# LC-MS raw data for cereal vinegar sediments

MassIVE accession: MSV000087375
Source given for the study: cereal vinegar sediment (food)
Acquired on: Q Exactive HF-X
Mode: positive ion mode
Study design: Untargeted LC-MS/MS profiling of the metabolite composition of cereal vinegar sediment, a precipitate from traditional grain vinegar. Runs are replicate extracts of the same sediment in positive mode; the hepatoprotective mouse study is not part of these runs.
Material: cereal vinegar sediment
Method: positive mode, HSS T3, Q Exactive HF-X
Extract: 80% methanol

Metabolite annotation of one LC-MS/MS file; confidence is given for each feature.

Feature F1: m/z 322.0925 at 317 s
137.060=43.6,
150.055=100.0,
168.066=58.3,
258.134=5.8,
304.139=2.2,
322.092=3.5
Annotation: Ion formula probably C15H16NO7+.

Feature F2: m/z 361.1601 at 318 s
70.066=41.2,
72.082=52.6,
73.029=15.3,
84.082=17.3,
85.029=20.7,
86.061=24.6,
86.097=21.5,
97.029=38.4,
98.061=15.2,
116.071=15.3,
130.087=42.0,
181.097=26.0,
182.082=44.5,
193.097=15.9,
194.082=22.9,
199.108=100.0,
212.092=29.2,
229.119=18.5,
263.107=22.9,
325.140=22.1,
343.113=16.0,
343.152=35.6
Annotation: Ion formula probably C15H25N2O8+.

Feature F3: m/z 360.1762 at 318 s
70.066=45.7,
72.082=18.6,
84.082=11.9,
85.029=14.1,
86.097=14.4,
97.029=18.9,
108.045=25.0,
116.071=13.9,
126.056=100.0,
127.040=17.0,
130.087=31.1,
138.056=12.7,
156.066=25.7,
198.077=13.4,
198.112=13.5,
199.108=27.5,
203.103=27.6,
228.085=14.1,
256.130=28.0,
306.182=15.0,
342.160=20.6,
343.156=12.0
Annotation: The ion is C15H26N3O7+. This ion alone may not settle the call.

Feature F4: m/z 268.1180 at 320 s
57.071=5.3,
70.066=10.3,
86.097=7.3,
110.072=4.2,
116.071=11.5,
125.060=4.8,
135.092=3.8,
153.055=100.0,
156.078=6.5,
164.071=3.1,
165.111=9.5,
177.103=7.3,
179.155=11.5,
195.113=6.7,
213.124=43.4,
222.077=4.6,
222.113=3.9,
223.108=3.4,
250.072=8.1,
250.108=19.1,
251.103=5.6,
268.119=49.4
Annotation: The ion is C13H18NO5+.

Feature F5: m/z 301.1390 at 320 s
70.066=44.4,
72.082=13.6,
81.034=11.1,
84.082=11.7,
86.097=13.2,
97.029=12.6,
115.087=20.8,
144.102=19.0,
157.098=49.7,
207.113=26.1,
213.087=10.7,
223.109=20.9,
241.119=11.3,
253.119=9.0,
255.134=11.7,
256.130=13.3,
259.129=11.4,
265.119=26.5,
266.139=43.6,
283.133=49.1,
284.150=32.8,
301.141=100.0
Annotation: The ion is C13H21N2O6+. Class: Carboxylic acids and derivatives.

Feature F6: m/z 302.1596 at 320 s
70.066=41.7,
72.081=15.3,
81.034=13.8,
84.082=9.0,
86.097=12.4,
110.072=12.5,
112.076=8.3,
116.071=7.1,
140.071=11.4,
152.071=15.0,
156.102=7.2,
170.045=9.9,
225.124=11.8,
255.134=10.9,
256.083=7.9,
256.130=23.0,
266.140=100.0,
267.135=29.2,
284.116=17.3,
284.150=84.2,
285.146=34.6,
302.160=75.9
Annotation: The ion is C14H24NO6+.

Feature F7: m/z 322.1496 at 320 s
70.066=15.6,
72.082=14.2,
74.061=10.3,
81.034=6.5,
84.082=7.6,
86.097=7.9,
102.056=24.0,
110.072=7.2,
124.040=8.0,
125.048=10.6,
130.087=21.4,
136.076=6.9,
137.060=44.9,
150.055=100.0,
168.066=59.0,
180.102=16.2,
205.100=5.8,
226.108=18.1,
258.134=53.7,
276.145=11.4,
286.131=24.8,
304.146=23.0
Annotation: Likely formula C13H23NO8 ([M+H]+, ion C13H24NO8+).

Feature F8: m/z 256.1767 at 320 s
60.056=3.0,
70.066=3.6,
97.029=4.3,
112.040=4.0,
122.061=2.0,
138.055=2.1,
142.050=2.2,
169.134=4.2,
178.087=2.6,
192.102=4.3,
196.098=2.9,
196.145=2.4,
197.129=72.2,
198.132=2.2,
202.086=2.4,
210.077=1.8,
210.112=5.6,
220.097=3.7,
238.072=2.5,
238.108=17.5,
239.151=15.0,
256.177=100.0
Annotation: Likely formula C11H21N5O2 ([M+H]+, ion C11H22N5O2+). Class: Carboxylic acids and derivatives.

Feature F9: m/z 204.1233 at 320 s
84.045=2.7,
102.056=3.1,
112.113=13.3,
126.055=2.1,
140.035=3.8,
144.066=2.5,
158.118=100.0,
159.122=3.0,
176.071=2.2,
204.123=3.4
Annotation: The ion is C9H18NO4+. Class: Carboxylic acids and derivatives.

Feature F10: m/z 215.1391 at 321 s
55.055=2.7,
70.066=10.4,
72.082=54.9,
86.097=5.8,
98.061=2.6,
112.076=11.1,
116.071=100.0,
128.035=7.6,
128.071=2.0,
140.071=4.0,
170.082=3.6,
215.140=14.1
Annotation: Neutral formula C10H18N2O3 ([M+H]+); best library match Valylproline, SMILES CC(C)C(N)C(=O)N1CCCC1C(=O)O. Class: Organic acids and derivatives / Carboxylic acids and derivatives.

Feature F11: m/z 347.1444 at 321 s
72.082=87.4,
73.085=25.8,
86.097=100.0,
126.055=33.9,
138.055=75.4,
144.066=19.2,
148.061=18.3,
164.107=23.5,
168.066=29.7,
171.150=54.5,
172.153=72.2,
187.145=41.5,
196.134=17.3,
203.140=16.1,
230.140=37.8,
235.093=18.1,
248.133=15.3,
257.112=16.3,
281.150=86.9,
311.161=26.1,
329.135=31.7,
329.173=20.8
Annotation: Formula only (level 4): C14H22N2O8, [M+H]+.

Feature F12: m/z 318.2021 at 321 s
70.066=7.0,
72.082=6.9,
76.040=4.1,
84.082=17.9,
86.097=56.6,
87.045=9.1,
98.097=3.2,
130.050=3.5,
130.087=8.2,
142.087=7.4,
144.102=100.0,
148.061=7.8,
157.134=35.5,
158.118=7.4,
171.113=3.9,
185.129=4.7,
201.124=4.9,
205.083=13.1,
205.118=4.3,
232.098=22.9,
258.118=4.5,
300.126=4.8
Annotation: Likely formula C14H27N3O5 ([M+H]+, ion C14H28N3O5+).

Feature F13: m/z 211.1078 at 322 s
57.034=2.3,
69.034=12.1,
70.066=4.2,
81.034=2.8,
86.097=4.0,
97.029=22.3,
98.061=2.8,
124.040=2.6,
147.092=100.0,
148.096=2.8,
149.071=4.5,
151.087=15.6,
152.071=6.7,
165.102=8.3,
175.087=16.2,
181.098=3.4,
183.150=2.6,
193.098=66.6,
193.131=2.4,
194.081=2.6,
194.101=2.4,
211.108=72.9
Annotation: The ion is C10H15N2O3+.

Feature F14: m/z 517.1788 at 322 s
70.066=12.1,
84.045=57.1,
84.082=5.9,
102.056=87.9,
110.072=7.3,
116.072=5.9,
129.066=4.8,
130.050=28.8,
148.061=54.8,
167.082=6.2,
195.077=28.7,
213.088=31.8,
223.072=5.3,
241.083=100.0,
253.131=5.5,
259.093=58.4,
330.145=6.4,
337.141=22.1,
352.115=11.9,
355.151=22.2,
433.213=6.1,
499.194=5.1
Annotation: The ion is C20H29N4O12+.

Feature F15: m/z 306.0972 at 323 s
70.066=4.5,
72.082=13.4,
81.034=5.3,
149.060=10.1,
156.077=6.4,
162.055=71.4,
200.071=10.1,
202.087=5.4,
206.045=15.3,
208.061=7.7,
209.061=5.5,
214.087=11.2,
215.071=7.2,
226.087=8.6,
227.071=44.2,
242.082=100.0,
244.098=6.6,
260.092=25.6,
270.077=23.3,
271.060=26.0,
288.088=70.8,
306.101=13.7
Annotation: Likely formula C15H15NO6 ([M+H]+, ion C15H16NO6+).

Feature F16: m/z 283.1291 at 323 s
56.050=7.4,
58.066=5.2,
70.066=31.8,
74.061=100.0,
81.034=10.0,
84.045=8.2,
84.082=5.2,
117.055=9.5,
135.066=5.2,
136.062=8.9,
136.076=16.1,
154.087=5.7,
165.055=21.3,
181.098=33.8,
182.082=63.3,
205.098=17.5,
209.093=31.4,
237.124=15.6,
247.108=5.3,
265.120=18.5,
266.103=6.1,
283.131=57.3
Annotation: The ion is C13H19N2O5+.

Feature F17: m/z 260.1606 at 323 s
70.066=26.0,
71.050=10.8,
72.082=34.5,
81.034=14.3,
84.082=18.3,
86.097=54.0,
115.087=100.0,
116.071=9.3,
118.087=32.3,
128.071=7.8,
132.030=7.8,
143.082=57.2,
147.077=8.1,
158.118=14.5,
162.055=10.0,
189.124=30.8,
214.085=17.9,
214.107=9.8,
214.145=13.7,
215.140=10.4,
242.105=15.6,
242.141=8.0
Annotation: Likely formula C11H21N3O4 ([M+H]+, ion C11H22N3O4+).
Structure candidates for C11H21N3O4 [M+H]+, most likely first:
  0.30 Ala-Ala-Val, CC(N)C(=O)NC(C)C(=O)NC(C(=O)O)C(C)C
  0.70 not listed

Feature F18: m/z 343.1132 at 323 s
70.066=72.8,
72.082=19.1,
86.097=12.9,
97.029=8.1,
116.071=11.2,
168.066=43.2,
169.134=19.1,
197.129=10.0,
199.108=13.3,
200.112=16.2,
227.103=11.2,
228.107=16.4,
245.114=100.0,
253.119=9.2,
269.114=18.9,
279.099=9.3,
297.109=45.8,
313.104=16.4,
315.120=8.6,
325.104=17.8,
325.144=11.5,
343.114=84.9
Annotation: The ion is C14H19N2O8+.

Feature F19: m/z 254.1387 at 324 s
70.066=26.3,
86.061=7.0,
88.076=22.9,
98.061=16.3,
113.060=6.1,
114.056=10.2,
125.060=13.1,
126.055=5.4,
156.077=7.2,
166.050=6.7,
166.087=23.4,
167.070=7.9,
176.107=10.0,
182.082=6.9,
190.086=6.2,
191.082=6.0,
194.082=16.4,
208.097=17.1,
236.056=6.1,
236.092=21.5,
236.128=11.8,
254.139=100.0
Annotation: The ion is C13H20NO4+.

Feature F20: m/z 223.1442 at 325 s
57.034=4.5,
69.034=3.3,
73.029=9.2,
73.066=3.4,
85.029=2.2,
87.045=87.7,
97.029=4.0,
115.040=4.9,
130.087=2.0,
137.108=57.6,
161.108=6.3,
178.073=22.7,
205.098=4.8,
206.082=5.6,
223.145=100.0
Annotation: The ion is C12H19N2O2+.

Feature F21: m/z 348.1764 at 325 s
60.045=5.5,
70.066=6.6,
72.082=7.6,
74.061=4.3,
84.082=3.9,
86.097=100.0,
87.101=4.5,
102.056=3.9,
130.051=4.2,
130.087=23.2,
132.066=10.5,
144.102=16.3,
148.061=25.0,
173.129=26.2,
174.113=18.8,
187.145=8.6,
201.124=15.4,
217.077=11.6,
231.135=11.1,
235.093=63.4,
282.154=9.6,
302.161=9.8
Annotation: Likely formula C14H25N3O7 ([M+H]+, ion C14H26N3O7+).
Structure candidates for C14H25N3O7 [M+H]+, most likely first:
  0.25 Ile-Ser-Glu, CCC(C)C(N)C(=O)NC(CO)C(=O)NC(CCC(=O)O)C(=O)O
  0.06 Leu-Ser-Glu, CC(C)CC(N)C(=O)NC(CO)C(=O)NC(CCC(=O)O)C(=O)O
  0.69 not listed

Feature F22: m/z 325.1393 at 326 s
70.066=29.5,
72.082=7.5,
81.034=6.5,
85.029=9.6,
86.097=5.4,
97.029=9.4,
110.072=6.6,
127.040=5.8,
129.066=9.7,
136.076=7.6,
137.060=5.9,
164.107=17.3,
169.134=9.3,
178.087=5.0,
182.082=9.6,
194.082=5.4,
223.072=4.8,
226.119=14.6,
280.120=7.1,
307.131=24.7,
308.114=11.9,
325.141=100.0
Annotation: The ion is C15H21N2O6+.

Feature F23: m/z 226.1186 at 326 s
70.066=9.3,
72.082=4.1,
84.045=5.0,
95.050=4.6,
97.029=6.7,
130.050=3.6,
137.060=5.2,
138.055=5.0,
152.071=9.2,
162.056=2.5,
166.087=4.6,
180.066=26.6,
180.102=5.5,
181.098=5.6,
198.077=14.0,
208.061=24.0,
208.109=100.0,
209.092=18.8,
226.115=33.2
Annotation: The ion is C10H16N3O3+.

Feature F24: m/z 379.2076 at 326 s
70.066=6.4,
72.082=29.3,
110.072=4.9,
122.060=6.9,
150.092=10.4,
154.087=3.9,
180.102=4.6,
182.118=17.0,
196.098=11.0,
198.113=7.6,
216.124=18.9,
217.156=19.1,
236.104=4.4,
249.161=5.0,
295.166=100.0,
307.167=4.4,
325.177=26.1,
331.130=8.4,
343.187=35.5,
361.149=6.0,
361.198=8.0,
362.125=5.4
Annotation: Likely formula C16H30N2O8 ([M+H]+, ion C16H31N2O8+).

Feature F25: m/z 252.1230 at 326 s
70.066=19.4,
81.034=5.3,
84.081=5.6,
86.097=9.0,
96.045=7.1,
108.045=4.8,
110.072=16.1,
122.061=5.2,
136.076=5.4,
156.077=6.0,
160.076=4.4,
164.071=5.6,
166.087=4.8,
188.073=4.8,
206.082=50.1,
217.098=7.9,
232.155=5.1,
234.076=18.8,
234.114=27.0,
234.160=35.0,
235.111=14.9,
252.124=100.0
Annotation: The ion is C13H18NO4+.
